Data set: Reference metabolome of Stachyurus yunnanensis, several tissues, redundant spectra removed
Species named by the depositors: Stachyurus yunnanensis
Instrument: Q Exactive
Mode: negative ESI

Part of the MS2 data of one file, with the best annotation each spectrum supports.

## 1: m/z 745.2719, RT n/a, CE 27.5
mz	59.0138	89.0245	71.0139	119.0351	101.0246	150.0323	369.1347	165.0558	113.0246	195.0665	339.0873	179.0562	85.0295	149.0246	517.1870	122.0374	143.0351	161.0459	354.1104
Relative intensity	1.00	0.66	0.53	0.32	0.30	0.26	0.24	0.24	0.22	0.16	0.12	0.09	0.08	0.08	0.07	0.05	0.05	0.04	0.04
ann	C2H3O2-	C3H5O3-	C3H3O2-	C4H7O4-	C4H5O3-	C8H6O3-•	C21H21O6-	C9H9O3-	C5H5O3-	C10H11O4-	C19H15O6-	C6H11O6-	C4H5O2-	C8H5O3-	C30H29O8-	-	C6H7O4-	C6H9O5-	-
Call: Likely formula C37H46O16 ([M-H]-, ion C37H45O16-).

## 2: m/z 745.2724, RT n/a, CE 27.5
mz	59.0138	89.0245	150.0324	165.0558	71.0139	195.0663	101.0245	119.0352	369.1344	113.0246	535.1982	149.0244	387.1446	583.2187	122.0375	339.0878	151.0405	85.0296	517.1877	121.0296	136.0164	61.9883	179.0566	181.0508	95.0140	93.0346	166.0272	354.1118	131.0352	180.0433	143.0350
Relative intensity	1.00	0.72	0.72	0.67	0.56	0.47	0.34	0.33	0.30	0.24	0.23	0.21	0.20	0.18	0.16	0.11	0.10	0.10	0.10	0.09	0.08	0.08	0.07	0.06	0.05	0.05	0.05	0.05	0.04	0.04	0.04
ann	C2H3O2-	C3H5O3-	C8H6O3-•	C9H9O3-	C3H3O2-	C10H11O4-	C4H5O3-	C4H7O4-	C21H21O6-	C5H5O3-	C30H31O9-	C8H5O3-	C21H23O7-	C31H35O11-	C7H6O2-•	C19H15O6-	C8H7O3-	C4H5O2-	C30H29O8-	C7H5O2-	-	-	C6H11O6-	C9H9O4-	C5H3O2-	C6H5O-	-	-	C5H7O4-	-	C6H7O4-
Call: Likely formula C37H46O16 ([M-H]-, ion C37H45O16-).

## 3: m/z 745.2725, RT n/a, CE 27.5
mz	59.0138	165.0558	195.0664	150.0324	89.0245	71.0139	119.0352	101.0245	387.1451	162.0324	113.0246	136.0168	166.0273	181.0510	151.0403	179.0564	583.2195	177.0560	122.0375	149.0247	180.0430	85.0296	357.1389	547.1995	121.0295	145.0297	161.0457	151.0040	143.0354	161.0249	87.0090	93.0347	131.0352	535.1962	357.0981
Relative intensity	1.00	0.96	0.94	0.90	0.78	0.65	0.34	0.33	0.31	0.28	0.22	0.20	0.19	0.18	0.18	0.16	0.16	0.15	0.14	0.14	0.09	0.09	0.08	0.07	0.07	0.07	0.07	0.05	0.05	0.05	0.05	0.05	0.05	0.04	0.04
ann	C2H3O2-	C9H9O3-	C10H11O4-	C8H6O3-•	C3H5O3-	C3H3O2-	C4H7O4-	C4H5O3-	C21H23O7-	C9H6O3-•	C5H5O3-	C7H4O3-•	C8H6O4-•	C9H9O4-	C8H7O3-	C6H11O6-	C31H35O11-	C10H9O3-	C7H6O2-•	C8H5O3-	-	C4H5O2-	-	C31H31O9-	C7H5O2-	C9H5O2-	C6H9O5-	-	C6H7O4-	C9H5O3-	C3H3O3-	C6H5O-	C5H7O4-	C30H31O9-	C19H17O7-
Call: Likely formula C37H46O16 ([M-H]-, ion C37H45O16-). Likely class: Lignan glycosides.

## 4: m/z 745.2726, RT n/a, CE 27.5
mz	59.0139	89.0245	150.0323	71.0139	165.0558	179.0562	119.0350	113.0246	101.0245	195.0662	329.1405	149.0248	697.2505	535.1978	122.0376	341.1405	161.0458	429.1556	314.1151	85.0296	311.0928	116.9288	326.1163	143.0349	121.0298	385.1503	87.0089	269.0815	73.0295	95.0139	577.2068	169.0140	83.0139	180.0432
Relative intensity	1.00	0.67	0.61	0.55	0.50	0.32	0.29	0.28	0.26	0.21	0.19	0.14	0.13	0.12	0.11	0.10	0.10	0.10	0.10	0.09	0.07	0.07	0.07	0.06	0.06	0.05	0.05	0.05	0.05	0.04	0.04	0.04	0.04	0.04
ann	C2H3O2-	C3H5O3-	C8H6O3-•	C3H3O2-	C9H9O3-	C6H11O6-	C4H7O4-	C5H5O3-	C4H5O3-	C10H11O4-	C19H21O5-	C8H5O3-	C36H41O14- loss of CH4O2	C30H31O9-	C7H6O2-•	C20H21O5-	C6H9O5-	C23H25O8-	-	C4H5O2-	C18H15O5-	-	-	C6H7O4-	C7H5O2-	C18H25O9-	C3H3O3-	C16H13O4-	C3H5O2-	C5H3O2-	C32H33O10-	C7H5O5-	C4H3O2-	-
Call: Likely formula C37H46O16 ([M-H]-, ion C37H45O16-).

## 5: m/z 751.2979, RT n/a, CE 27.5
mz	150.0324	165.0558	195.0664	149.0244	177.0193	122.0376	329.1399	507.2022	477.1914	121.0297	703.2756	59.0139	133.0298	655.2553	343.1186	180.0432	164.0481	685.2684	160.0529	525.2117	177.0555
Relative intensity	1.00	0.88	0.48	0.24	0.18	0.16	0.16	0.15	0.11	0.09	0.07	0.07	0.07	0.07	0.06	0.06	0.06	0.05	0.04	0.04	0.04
ann	C8H6O3-•	C9H9O3-	C10H11O4-	C8H5O3-	C9H5O4-	C7H6O2-•	C19H21O5-	C29H31O8-	C28H29O7-	C7H5O2-	C39H43O12- loss of CH4O2	C2H3O2-	C8H5O2-	C38H39O10- loss of C2H8O4	C19H19O6-	-	-	C39H41O11- loss of CH6O3	-	C29H33O9-	C10H9O3-
Call: Likely formula C40H48O14 ([M-H]-, ion C40H47O14-).
Possible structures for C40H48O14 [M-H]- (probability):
COc1cc(C(O)C(CO)Oc2ccc(CC3COC(c4ccc(OC(CO)C(O)c5ccc(O)c(OC)c5)c(OC)c4)C3CO)cc2OC)ccc1O (in silico), p=0.15
none of these, p=0.85

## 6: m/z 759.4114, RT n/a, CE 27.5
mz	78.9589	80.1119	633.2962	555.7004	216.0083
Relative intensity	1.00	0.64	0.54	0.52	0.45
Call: No annotation.

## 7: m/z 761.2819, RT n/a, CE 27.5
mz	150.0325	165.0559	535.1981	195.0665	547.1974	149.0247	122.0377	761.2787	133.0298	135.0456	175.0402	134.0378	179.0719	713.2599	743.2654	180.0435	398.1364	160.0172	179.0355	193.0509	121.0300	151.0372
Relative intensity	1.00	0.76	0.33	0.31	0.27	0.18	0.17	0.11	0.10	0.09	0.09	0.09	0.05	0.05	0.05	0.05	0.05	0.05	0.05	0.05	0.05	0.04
ann	C8H6O3-•	C9H9O3-	C30H31O9-	C10H11O4-	C31H31O9-	C8H5O3-	C7H6O2-•	C41H45O14- (precursor)	C8H5O2-	C8H7O2-	C10H7O3-	-	C10H11O3-	C40H41O12- loss of CH4O2	-	-	-	-	C9H7O4-	C10H9O4-	C7H5O2-	-
Call: The ion is C41H45O14-.
Possible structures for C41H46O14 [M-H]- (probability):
COc1cc(C=CC(=O)OCCCc2cc(OC)c3c(c2)C(CO)C(c2cc(OC)c(OC(CO)C(O)c4ccc(O)c(OC)c4)c(OC)c2)O3)ccc1O, p=0.10
none of these, p=0.90

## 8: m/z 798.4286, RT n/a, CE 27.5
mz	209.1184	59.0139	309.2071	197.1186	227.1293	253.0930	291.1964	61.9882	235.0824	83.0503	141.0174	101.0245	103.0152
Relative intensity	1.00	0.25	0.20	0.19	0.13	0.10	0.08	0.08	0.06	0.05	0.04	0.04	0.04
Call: No annotation.

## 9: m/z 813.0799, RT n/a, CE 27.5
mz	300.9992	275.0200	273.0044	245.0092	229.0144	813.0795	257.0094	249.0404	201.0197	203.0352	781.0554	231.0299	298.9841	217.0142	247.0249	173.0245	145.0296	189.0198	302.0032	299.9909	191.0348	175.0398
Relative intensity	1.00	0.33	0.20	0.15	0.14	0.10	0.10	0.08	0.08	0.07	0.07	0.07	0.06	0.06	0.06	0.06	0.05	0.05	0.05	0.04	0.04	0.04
ann	-	C13H7O7-	-	-	-	C35H25O23- (precursor)	-	C12H9O6-	-	C11H7O4-	C34H21O22- loss of CH4O	C12H7O5-	-	-	C12H7O6-	-	C9H5O2-	-	-	-	C10H7O4-	C10H7O3-
Call: Likely formula C35H26O23 ([M-H]-, ion C35H25O23-). Likely class: Tannins.

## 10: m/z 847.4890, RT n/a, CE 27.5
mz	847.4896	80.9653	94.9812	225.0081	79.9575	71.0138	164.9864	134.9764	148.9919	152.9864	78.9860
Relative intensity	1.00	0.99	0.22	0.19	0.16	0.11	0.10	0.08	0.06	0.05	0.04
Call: Unknown.

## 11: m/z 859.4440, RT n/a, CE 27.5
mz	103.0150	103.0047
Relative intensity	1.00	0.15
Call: Unassigned.

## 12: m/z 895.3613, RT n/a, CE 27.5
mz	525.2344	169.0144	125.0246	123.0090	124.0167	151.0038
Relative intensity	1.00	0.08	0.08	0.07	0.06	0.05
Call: No confident match or formula.

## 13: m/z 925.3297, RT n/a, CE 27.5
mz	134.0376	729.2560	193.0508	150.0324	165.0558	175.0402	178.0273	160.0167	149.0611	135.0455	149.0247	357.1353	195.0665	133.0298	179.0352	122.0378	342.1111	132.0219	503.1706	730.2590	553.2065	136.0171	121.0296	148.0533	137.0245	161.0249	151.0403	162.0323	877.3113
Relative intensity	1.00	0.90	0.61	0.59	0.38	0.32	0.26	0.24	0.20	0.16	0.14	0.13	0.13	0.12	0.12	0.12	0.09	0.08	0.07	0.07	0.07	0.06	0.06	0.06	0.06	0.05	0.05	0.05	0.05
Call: No annotation.

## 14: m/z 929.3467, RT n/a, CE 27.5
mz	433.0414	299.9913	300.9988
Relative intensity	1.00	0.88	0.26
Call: Unknown.

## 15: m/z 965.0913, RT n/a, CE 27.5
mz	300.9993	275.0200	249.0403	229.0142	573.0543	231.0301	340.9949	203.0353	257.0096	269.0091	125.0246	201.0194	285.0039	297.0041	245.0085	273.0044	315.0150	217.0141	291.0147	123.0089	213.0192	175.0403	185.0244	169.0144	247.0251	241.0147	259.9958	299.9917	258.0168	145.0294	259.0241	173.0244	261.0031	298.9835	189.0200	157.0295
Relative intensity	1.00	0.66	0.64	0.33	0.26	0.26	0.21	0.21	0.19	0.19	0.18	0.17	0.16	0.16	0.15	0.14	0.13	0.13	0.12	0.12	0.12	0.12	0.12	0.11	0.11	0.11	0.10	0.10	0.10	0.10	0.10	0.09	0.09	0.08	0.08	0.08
ann	-	C13H7O7-	C12H9O6-	-	C25H17O16-	C12H7O5-	-	C11H7O4-	-	-	C6H5O3-	-	-	-	-	-	-	-	C13H7O8-	-	-	C10H7O3-	-	C7H5O5-	C12H7O6-	-	-	-	-	C9H5O2-	C13H7O6-	-	-	-	-	-
Call: Likely formula C42H30O27 ([M-H]-, ion C42H29O27-). Likely class: Tannins.
Possible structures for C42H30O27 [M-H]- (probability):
COC(=O)C1(O)C(=O)C2=C3C(=O)OC(C2O)C(C2OC(=O)c4cc(O)c(O)c(O)c4-c4c(cc(O)c(O)c4O)C(=O)OCC2OC(=O)c2cc(O)c(O)c(O)c2)OC(=O)c2cc(O)c(O)c(O)c2C31, p=0.18
COC(=O)C(=O)CC1C(=O)OC2C3COC(=O)c4cc(O)c(O)c(O)c4-c4c(cc(O)c(O)c4O)C(=O)OC2C(OC(=O)c2cc(O)c(O)c4c2C1C(=O)O4)C(OC(=O)c1cc(O)c(O)c(O)c1)O3, p=0.06
O=C(OC1COC(=O)c2cc(O)c(O)c(O)c2-c2c(cc(O)c(O)c2O)C(=O)OC1C(O)C1OC(=O)c2cc(O)c(O)c(O)c2-c2c(O)c(O)c(O)c3c2C(=O)OC1C3O)c1cc(O)c(O)c(O)c1 (in silico), p=0.05
none of these, p=0.71

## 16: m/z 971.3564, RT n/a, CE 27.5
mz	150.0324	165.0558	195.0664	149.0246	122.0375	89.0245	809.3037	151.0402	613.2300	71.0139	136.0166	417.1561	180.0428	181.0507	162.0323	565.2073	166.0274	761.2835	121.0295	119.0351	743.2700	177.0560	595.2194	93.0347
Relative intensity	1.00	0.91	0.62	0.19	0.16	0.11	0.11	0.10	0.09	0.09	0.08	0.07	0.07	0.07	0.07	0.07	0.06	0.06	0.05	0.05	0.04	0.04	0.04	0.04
ann	C8H6O3-•	C9H9O3-	C10H11O4-	C8H5O3-	C7H6O2-•	C3H5O3-	C42H49O16-	C8H7O3-	C32H37O12-	C3H3O2-	-	C22H25O8-	-	C9H9O4-	-	C31H33O10-	-	C41H45O14-	C7H5O2-	C4H7O4-	C41H43O13-	C10H9O3-	C32H35O11-	C6H5O-
Call: Likely formula C48H60O21 ([M-H]-, ion C48H59O21-). Likely class: Lignan glycosides.

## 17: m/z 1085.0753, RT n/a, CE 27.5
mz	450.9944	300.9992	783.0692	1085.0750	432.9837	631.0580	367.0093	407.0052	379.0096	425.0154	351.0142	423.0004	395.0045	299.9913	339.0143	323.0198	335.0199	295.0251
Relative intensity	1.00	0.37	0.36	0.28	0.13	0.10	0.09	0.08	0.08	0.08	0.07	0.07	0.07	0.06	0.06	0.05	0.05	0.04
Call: The ion is C48H29O30-.

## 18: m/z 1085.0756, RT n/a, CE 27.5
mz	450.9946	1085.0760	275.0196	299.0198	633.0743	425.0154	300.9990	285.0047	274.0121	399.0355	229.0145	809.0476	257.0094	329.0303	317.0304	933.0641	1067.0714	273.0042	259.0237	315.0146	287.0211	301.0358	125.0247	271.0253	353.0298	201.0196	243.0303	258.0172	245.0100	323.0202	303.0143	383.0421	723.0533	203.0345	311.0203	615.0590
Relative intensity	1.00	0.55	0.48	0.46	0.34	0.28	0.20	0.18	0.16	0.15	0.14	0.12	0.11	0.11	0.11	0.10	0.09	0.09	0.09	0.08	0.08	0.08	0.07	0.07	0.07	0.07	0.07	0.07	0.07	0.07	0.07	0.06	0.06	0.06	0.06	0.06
ann	-	C48H29O30- (precursor)	C13H7O7-	-	-	-	-	-	-	C19H11O10-	-	C35H21O23-	-	C16H9O8-	C15H9O8-	C41H25O26-	-	-	-	-	-	C15H9O7-	C6H5O3-	-	-	-	C13H7O5-	-	-	-	-	C19H11O9-	-	C11H7O4-	-	-
Call: The ion is C48H29O30-. Likely class: Tannins.

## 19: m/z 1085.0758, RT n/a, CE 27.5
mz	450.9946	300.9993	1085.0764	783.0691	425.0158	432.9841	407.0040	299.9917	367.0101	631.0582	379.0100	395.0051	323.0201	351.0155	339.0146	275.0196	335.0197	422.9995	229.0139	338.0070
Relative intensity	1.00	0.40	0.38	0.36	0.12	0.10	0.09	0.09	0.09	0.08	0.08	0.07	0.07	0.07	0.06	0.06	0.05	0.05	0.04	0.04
ann	-	-	C48H29O30- (precursor)	-	-	-	-	-	-	-	-	-	-	-	-	C13H7O7-	-	-	-	-
Call: The ion is C48H29O30-. Likely class: Tannins.

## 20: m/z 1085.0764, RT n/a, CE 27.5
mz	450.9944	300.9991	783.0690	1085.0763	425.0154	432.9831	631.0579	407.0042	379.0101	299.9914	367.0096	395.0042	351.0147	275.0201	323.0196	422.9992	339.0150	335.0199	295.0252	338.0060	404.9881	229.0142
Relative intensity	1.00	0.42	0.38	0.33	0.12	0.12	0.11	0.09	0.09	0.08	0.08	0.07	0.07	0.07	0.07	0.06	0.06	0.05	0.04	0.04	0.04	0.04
ann	-	-	-	C48H29O30- (precursor)	-	-	-	-	-	-	-	-	-	C13H7O7-	-	-	-	-	-	-	-	-
Call: The ion is C48H29O30-. Likely class: Tannins.
